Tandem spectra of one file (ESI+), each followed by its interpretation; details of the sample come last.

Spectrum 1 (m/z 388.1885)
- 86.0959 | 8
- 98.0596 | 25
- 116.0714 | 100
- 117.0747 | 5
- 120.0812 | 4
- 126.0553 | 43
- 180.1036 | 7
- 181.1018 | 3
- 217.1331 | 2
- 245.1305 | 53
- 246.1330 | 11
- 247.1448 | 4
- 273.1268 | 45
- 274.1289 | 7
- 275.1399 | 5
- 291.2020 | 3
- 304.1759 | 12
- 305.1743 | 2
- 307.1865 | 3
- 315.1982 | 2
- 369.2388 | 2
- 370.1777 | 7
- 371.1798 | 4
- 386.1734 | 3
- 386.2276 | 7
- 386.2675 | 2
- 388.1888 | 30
Ion C20H26N3O5+, likely [M+H]+ of C20H25N3O5; structure open. Likely class: Carboxylic acids and derivatives. Retention 3.2 min.
Peaks:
  388.1888 = C20H26N3O5+ precursor
  370.1777 = C20H24N3O4+
  275.1399 = C15H19N2O3+
  273.1268 = C15H17N2O3+
  245.1305 = C14H17N2O2+
  180.1036 = C10H14NO2+
  126.0553 = C6H8NO2+
  120.0812 = C8H10N+
  116.0714 = C5H10NO2+
  98.0596 = C5H8NO+
  86.0959 = C5H12N+
Candidates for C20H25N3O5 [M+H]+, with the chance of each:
  O=CN1CCCC1C(=O)NC(Cc1ccccc1)C(=O)N1CCCC1C(=O)O (in silico) (0.20)
  none of these (0.80)

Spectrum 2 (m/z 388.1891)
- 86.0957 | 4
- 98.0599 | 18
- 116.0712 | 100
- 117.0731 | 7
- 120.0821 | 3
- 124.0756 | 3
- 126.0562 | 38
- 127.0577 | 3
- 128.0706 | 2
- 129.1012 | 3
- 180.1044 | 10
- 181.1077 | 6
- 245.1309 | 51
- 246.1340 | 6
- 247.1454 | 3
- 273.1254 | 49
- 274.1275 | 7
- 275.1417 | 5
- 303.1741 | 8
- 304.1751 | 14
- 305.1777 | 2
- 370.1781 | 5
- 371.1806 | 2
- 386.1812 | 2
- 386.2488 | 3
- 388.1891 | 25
Ion C20H26N3O5+, likely [M+H]+ of C20H25N3O5; structure open. Likely class: Carboxylic acids and derivatives. Retention 3.2 min.
Peaks:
  388.1891 = C20H26N3O5+ precursor
  370.1781 = C20H24N3O4+
  303.1741 = C17H23N2O3+
  275.1417 = C15H19N2O3+
  273.1254 = C15H17N2O3+
  245.1309 = C14H17N2O2+
  181.1077 = C7H17O5+
  180.1044 = C10H14NO2+
  126.0562 = C6H8NO2+
  116.0712 = C5H10NO2+
  98.0599 = C5H8NO+
  86.0957 = C5H12N+
Candidates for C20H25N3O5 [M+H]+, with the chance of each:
  O=CN1CCCC1C(=O)NC(Cc1ccccc1)C(=O)N1CCCC1C(=O)O (in silico) (0.20)
  none of these (0.80)

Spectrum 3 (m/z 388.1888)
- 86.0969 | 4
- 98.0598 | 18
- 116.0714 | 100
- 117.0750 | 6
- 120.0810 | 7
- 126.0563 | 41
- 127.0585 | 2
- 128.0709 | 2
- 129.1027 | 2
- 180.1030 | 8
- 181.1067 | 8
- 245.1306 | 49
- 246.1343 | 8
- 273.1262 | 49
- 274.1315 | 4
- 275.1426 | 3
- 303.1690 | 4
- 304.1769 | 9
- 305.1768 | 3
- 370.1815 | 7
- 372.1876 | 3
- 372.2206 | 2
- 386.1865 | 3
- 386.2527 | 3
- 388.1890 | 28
Ion C20H26N3O5+, likely [M+H]+ of C20H25N3O5; structure open. Retention 3.2 min.
Peaks:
  388.1890 = C20H26N3O5+ precursor
  370.1815 = C20H24N3O4+
  273.1262 = C15H17N2O3+
  245.1306 = C14H17N2O2+
  180.1030 = C10H14NO2+
  126.0563 = C6H8NO2+
  120.0810 = C8H10N+
  116.0714 = C5H10NO2+
  98.0598 = C5H8NO+
  86.0969 = C5H12N+
Candidates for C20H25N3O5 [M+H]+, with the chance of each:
  O=CN1CCCC1C(=O)NC(Cc1ccccc1)C(=O)N1CCCC1C(=O)O (in silico) (0.20)
  none of these (0.80)

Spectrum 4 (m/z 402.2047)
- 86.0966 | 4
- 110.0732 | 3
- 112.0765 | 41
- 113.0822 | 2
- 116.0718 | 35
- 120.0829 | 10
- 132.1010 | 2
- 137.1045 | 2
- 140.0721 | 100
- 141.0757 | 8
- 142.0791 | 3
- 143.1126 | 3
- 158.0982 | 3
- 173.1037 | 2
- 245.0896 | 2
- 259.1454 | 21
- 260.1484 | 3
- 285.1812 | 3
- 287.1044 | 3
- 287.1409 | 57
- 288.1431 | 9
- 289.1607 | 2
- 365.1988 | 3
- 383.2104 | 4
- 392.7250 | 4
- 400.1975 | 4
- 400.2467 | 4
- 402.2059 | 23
Ion C21H28N3O5+, likely [M+H]+ of C21H27N3O5; structure open. Likely class: Polypeptides. Retention 3.4 min.
Peaks:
  402.2059 = C21H28N3O5+ precursor
  287.1409 = C16H19N2O3+
  259.1454 = C15H19N2O2+
  140.0721 = C7H10NO2+
  120.0829 = C8H10N+
  116.0718 = C5H10NO2+
  112.0765 = C6H10NO+
Candidates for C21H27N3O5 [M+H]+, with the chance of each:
  CC(=O)N1CCCC1C(=O)NC(Cc1ccccc1)C(=O)N1CCCC1C(=O)O (in silico) (0.23)
  none of these (0.77)

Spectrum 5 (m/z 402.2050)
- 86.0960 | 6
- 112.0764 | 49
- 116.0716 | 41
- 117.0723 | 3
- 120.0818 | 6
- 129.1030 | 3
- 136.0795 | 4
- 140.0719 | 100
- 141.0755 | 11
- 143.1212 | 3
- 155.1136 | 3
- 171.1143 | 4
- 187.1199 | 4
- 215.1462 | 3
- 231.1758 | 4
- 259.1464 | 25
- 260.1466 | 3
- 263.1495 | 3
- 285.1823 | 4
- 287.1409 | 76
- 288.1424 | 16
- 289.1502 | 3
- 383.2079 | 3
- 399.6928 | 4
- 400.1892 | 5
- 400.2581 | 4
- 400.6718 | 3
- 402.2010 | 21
Ion C21H28N3O5+, likely [M+H]+ of C21H27N3O5; structure open. Likely class: Polypeptides. Retention 3.4 min.
Peaks:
  402.2010 = C21H28N3O5+ precursor
  287.1409 = C16H19N2O3+
  259.1464 = C15H19N2O2+
  231.1758 = C16H23O+
  140.0719 = C7H10NO2+
  120.0818 = C8H10N+
  116.0716 = C5H10NO2+
  112.0764 = C6H10NO+
  86.0960 = C5H12N+
Candidates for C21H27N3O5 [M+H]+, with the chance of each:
  CC(=O)N1CCCC1C(=O)NC(Cc1ccccc1)C(=O)N1CCCC1C(=O)O (in silico) (0.23)
  none of these (0.77)

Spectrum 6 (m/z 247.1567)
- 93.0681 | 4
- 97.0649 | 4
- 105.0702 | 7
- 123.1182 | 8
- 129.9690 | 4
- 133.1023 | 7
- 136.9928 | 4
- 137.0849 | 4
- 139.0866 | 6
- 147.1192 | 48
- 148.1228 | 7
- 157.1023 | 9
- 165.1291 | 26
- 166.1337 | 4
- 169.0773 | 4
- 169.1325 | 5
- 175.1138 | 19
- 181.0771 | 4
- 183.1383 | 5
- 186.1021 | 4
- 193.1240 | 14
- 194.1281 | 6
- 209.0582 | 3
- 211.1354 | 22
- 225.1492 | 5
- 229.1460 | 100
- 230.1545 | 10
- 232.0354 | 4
Ion C12H23O5+, likely [M+H]+ of C12H22O5; structure open. Retention 3.4 min.
Peaks:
  229.1460 = C12H21O4+
  211.1354 = C12H19O3+
  193.1240 = C12H17O2+
  183.1383 = C11H19O2+
  175.1138 = C12H15O+
  165.1291 = C11H17O+
  157.1023 = C12H13+
  147.1192 = C11H15+
  133.1023 = C10H13+
  123.1182 = C9H15+
  105.0702 = C8H9+
Candidates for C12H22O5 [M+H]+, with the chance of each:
  3-hydroxydodecanedioic acid, O=C(O)CCCCCCCCC(O)CC(=O)O (0.30)
  6-hydroxydodecanedioic acid, O=C(O)CCCCCC(O)CCCCC(=O)O (0.05)
  5-hydroxydodecanedioic acid, O=C(O)CCCCCCC(O)CCCC(=O)O (0.05)
  4-hydroxydodecanedioic acid, O=C(O)CCCCCCCC(O)CCC(=O)O (in silico) (0.05)
  none of these (0.55)

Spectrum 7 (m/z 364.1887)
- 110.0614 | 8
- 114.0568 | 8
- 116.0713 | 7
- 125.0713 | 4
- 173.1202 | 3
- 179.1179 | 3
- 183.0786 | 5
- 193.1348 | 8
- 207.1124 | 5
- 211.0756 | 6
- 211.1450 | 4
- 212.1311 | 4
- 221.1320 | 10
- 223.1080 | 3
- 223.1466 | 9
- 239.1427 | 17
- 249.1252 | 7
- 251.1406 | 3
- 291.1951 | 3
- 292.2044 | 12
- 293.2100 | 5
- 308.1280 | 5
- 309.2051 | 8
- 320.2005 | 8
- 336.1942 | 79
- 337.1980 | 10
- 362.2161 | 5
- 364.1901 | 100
The ion is C18H26N3O5+. Retention 3.5 min.
Peaks:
  364.1901 = C18H26N3O5+ precursor
  336.1942 = C17H26N3O4+
  320.2005 = C17H26N3O3+
  308.1280 = C14H18N3O5+
  292.2044 = C16H26N3O2+
  251.1406 = C13H19N2O3+
  249.1252 = C13H17N2O3+
  223.1466 = C12H19N2O2+
  223.1080 = C11H15N2O3+
  212.1311 = C11H18NO3+
  211.1450 = C11H19N2O2+
  193.1348 = C11H17N2O+
  183.0786 = C8H11N2O3+
  179.1179 = C10H15N2O+
  173.1202 = C9H17O3+
  125.0713 = C6H9N2O+
  116.0713 = C5H10NO2+
  114.0568 = C5H8NO2+
  110.0614 = C6H8NO+

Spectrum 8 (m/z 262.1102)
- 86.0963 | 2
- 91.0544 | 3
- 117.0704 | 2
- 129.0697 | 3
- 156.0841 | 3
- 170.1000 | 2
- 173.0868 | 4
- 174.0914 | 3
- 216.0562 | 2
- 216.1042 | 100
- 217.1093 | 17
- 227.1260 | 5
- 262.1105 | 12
Ion C14H16NO4+, likely [M+H]+ of C14H15NO4; structure open. Retention 3.6 min.
Peaks:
  262.1105 = C14H16NO4+ precursor
  216.1042 = C13H14NO2+

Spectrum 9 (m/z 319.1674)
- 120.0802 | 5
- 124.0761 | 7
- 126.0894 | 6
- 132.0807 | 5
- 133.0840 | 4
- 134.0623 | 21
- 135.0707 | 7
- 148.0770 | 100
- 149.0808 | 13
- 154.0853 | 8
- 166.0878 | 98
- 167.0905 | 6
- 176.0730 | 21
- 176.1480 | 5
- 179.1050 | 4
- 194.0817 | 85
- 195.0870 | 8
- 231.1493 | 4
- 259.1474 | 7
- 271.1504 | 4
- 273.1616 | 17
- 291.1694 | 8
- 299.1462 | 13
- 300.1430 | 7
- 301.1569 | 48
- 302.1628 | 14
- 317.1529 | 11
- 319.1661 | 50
Ion C17H23N2O4+, likely [M+H]+ of C17H22N2O4; structure open. Retention 3.6 min.
Peaks:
  319.1661 = C17H23N2O4+ precursor
  301.1569 = C17H21N2O3+
  291.1694 = C16H23N2O3+
  273.1616 = C16H21N2O2+
  259.1474 = C15H19N2O2+
  194.0817 = C10H12NO3+
  176.0730 = C10H10NO2+
  166.0878 = C9H12NO2+
  148.0770 = C9H10NO+
  134.0623 = C8H8NO+
  132.0807 = C9H10N+
  124.0761 = C7H10NO+
  120.0802 = C8H10N+

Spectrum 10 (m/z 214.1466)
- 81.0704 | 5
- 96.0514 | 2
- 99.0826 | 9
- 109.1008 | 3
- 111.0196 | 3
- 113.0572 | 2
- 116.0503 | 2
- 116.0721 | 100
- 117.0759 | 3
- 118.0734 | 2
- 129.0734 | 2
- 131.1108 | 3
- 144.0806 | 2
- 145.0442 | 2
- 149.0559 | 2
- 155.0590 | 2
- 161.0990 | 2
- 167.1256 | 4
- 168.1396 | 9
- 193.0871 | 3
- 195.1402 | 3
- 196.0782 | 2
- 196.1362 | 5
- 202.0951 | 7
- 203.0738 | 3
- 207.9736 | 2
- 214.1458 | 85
Ion C11H20NO3+, likely [M+H]+ of C11H19NO3; structure open. Likely class: Carboxylic acids and derivatives. Retention 3.6 min.
Peaks:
  214.1458 = C11H20NO3+ precursor
  196.1362 = C11H18NO2+
  168.1396 = C10H18NO+
  116.0721 = C5H10NO2+
  99.0826 = C6H11O+
  81.0704 = C6H9+
Candidates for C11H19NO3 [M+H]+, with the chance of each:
  1-(4-methylpentanoyl)pyrrolidine-2-carboxylic acid, CC(C)CCC(=O)N1CCCC1C(=O)O (in silico) (0.15)
  none of these (0.85)

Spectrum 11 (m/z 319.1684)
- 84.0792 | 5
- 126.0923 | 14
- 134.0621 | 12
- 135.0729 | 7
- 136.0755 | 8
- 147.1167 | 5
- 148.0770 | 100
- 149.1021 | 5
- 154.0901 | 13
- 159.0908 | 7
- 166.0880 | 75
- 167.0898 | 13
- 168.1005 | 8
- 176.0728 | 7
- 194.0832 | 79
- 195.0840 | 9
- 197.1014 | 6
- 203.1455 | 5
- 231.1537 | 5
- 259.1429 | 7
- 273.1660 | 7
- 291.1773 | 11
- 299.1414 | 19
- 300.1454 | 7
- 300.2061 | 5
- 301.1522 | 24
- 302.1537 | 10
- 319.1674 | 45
Ion C17H23N2O4+, likely [M+H]+ of C17H22N2O4; structure open. Retention 3.6 min.
Peaks:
  319.1674 = C17H23N2O4+ precursor
  231.1537 = C14H19N2O+
  203.1455 = C14H19O+
  194.0832 = C10H12NO3+
  176.0728 = C10H10NO2+
  166.0880 = C9H12NO2+
  148.0770 = C9H10NO+
  147.1167 = C11H15+
  136.0755 = C8H10NO+
  134.0621 = C8H8NO+
  126.0923 = C7H12NO+

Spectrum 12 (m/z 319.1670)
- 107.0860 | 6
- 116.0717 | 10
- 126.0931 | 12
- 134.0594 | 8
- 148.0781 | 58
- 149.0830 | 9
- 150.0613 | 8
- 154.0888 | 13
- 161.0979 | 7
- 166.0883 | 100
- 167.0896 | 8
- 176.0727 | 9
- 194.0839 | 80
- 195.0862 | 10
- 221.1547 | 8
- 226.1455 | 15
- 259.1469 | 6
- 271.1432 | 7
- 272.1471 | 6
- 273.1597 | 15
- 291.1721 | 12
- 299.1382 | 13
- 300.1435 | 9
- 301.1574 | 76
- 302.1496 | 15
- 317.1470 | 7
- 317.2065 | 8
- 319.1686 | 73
Ion C17H23N2O4+, likely [M+H]+ of C17H22N2O4; structure open. Retention 3.7 min.
Peaks:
  319.1686 = C17H23N2O4+ precursor
  301.1574 = C17H21N2O3+
  291.1721 = C16H23N2O3+
  273.1597 = C16H21N2O2+
  271.1432 = C16H19N2O2+
  259.1469 = C15H19N2O2+
  226.1455 = C12H20NO3+
  221.1547 = C14H21O2+
  194.0839 = C10H12NO3+
  176.0727 = C10H10NO2+
  166.0883 = C9H12NO2+
  161.0979 = C11H13O+
  154.0888 = C8H12NO2+
  148.0781 = C9H10NO+
  134.0594 = C8H8NO+
  126.0931 = C7H12NO+
  116.0717 = C5H10NO2+
  107.0860 = C8H11+

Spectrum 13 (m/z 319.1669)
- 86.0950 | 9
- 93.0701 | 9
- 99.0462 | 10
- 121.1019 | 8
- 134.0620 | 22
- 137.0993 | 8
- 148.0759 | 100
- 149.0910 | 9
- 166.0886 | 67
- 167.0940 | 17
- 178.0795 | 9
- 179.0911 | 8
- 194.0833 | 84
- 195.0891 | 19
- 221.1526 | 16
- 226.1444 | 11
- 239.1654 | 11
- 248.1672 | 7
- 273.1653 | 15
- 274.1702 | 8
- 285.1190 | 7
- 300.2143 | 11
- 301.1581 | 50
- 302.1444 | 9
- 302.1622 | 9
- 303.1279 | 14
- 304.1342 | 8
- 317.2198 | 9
The ion is C17H23N2O4+. Retention 3.7 min.
Peaks:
  302.1444 = C17H20NO4+
  301.1581 = C17H21N2O3+
  248.1672 = C15H22NO2+
  226.1444 = C12H20NO3+
  194.0833 = C10H12NO3+
  166.0886 = C9H12NO2+
  148.0759 = C9H10NO+
  134.0620 = C8H8NO+
  121.1019 = C9H13+
  99.0462 = C5H7O2+
  93.0701 = C7H9+

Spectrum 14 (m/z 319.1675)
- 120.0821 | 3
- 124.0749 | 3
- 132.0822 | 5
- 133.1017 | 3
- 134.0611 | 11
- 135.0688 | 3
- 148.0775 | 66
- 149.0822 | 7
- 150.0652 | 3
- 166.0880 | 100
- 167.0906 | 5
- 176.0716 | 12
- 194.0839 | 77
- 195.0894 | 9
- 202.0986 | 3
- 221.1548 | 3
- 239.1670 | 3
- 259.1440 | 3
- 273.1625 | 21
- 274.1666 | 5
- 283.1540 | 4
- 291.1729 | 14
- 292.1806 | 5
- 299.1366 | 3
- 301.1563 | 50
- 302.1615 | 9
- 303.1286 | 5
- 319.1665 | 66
The ion is C17H23N2O4+. Retention 3.7 min.
Peaks:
  319.1665 = C17H23N2O4+ precursor
  301.1563 = C17H21N2O3+
  291.1729 = C16H23N2O3+
  273.1625 = C16H21N2O2+
  194.0839 = C10H12NO3+
  176.0716 = C10H10NO2+
  166.0880 = C9H12NO2+
  148.0775 = C9H10NO+
  134.0611 = C8H8NO+
  132.0822 = C9H10N+

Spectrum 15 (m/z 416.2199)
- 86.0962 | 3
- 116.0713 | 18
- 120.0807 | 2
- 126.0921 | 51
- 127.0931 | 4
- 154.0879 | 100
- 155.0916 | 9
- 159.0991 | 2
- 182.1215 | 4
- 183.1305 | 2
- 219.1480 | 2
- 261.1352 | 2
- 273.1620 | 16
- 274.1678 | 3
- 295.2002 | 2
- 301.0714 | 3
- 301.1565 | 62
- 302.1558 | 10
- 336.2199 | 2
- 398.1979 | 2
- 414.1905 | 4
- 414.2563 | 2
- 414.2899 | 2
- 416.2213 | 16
Ion C22H30N3O5+, likely [M+H]+ of C22H29N3O5; structure open. Retention 3.7 min.
Peaks:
  416.2213 = C22H30N3O5+ precursor
  301.1565 = C17H21N2O3+
  273.1620 = C16H21N2O2+
  154.0879 = C8H12NO2+
  126.0921 = C7H12NO+
  116.0713 = C5H10NO2+

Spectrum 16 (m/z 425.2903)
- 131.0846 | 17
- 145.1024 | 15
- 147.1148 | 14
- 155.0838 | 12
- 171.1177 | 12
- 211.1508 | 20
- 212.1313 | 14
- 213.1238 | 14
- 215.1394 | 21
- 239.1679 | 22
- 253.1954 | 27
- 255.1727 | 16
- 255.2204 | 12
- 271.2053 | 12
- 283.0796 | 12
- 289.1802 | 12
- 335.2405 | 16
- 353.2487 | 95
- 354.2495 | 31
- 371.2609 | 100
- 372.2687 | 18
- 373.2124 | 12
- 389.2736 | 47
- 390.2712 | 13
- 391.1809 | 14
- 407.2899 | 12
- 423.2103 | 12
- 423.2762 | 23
The ion is C24H41O6+. Likely class: Steroids and steroid derivatives. Retention 3.7 min.
Peaks:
  389.2736 = C24H37O4+
  371.2609 = C24H35O3+
  353.2487 = C24H33O2+
  335.2405 = C24H31O+
  239.1679 = C14H23O3+
  211.1508 = C16H19+
  171.1177 = C13H15+
  145.1024 = C11H13+
Candidates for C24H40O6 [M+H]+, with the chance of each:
  CC(CCC(=O)O)C1CCC2C3C(O)C(O)C4CC(O)CCC4(C)C3CC(O)C12C (0.10)
  CC(CCC(=O)O)C1CCC2C3C(O)C(O)C4CCC(O)CC4(C)C3CC(O)C12C (0.06)
  CC(CCC(=O)O)C1CCC2C3C(O)CC4(O)CC(O)CCC4(C)C3CC(O)C12C (0.04)
  CC(CCC(=O)O)C1CCC2C3C(O)C(O)C4CC(O)C(O)CC4(C)C3CCC12C (0.04)
  none of these (0.76)

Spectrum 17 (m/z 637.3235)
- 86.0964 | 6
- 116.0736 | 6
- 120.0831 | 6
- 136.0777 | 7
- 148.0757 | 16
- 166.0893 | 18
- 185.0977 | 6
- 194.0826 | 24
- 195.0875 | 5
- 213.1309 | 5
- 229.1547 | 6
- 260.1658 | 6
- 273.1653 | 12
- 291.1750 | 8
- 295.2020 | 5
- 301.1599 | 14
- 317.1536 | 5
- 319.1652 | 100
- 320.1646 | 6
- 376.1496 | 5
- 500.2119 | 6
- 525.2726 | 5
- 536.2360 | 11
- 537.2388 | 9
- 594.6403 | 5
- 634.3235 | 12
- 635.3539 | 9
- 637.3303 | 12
No confident match or formula. Retention 3.8 min.

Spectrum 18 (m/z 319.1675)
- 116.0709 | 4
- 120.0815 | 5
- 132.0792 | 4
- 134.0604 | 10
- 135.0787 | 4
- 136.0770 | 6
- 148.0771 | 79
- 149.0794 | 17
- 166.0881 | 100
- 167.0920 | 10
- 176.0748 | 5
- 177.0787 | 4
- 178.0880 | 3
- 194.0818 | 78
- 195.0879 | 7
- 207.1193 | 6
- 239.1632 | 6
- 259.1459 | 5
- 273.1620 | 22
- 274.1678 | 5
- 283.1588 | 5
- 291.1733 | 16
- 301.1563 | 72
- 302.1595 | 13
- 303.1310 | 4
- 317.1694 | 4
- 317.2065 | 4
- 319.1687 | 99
The ion is C17H23N2O4+. Retention 3.8 min.
Peaks:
  319.1687 = C17H23N2O4+ precursor
  301.1563 = C17H21N2O3+
  291.1733 = C16H23N2O3+
  273.1620 = C16H21N2O2+
  259.1459 = C15H19N2O2+
  207.1193 = C16H15+
  194.0818 = C10H12NO3+
  166.0881 = C9H12NO2+
  148.0771 = C9H10NO+
  136.0770 = C8H10NO+
  134.0604 = C8H8NO+
  120.0815 = C8H10N+

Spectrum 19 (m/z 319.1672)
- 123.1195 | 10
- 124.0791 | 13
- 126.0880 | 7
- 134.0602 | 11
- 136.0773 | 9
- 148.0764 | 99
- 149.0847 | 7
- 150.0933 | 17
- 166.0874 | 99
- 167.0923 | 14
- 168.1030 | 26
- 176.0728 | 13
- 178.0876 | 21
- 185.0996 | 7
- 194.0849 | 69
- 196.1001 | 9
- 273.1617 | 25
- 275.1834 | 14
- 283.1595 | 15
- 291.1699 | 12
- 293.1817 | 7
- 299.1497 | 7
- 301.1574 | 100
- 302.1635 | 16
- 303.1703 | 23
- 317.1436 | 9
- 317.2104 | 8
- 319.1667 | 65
The ion is C17H23N2O4+. Retention 3.8 min.
Peaks:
  319.1667 = C17H23N2O4+ precursor
  301.1574 = C17H21N2O3+
  291.1699 = C16H23N2O3+
  273.1617 = C16H21N2O2+
  196.1001 = C10H14NO3+
  194.0849 = C10H12NO3+
  185.0996 = C13H13O+
  178.0876 = C10H12NO2+
  176.0728 = C10H10NO2+
  168.1030 = C9H14NO2+
  166.0874 = C9H12NO2+
  150.0933 = C9H12NO+
  148.0764 = C9H10NO+
  136.0773 = C8H10NO+
  134.0602 = C8H8NO+
  123.1195 = C9H15+

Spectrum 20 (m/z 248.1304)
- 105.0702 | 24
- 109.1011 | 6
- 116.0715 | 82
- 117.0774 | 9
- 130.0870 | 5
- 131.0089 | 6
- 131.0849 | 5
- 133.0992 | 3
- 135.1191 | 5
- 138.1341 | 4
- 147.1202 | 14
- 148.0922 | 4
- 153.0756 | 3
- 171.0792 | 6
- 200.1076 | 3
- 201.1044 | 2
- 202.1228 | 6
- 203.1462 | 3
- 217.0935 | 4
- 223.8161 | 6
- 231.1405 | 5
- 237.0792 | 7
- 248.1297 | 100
Ion C14H18NO3+, likely [M+H]+ of C14H17NO3; structure open. Likely class: Carboxylic acids and derivatives. Retention 3.8 min.
Peaks:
  248.1297 = C14H18NO3+ precursor
  202.1228 = C13H16NO+
  135.1191 = C10H15+
  131.0849 = C10H11+
  130.0870 = C6H12NO2+
  116.0715 = C5H10NO2+
  109.1011 = C8H13+
  105.0702 = C8H9+
Candidates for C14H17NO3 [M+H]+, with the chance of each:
  1-(3-phenylpropanoyl)pyrrolidine-2-carboxylic acid, O=C(O)C1CCCN1C(=O)CCc1ccccc1 (0.36)
  none of these (0.64)

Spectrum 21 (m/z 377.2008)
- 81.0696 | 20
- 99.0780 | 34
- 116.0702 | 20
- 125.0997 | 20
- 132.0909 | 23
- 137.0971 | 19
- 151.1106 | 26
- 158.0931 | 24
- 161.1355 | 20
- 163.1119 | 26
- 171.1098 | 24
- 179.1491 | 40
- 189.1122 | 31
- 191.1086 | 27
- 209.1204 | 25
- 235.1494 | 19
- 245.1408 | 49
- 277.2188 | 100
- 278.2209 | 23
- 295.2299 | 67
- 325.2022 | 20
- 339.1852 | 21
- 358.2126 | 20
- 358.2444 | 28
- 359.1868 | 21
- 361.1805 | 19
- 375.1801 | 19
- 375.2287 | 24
Not annotated. Retention 3.9 min.

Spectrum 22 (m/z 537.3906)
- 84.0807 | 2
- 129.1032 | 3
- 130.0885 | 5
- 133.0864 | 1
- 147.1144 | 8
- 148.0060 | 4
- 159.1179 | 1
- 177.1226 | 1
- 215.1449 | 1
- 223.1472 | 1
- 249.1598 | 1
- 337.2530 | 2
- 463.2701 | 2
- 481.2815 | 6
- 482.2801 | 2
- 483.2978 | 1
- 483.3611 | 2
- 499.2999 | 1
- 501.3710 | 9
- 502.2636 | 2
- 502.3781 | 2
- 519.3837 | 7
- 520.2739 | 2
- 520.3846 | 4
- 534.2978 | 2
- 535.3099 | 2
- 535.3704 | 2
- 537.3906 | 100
The ion is C30H53N2O6+. Retention 3.9 min.
Peaks:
  537.3906 = C30H53N2O6+ precursor
  519.3837 = C30H51N2O5+
  501.3710 = C30H49N2O4+
  483.3611 = C30H47N2O3+
  337.2530 = C19H33N2O3+
  249.1598 = C14H21N2O2+
  223.1472 = C12H19N2O2+
  215.1449 = C15H19O+
  177.1226 = C7H17N2O3+
  159.1179 = C12H15+
  147.1144 = C6H15N2O2+
  130.0885 = C6H12NO2+
  129.1032 = C6H13N2O+
  84.0807 = C5H10N+
Candidates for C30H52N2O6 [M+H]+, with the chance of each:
  CC(CCC(=O)NCCCCC(N)C(=O)O)C1CCC2C3C(O)C(O)C4CC(O)CCC4(C)C3CCC12C (in silico) (0.05)
  Lys-bMCA, CC(CCC(=O)NC(CCCCN)C(=O)O)C1CCC2C3C(O)C(O)C4CC(O)CCC4(C)C3CCC12C (in silico) (0.04)
  Lys-CA, CC(CCC(=O)NC(CCCCN)C(=O)O)C1CCC2C3C(O)CC4CC(O)CCC4(C)C3CC(O)C12C (0.03)
  CC(CCC(=O)NC(CCCCN)C(=O)O)C1CCC2C3C(O)CC4C(O)C(O)CCC4(C)C3CCC12C (in silico) (0.03)
  none of these (0.85)

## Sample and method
Species: Mus musculus
MS platform: maXis
Preparation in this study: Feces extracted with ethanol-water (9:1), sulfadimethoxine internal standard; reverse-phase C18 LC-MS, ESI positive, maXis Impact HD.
Time: 11 months
Extract: ethanol-water (9:1)
Health: NASH, HCC, CD8KO
Genotype: Cd8a knockout
Material: feces
Strain: C57Bl/6
Antibiotics: none
Treatment: high-fat diet
Method: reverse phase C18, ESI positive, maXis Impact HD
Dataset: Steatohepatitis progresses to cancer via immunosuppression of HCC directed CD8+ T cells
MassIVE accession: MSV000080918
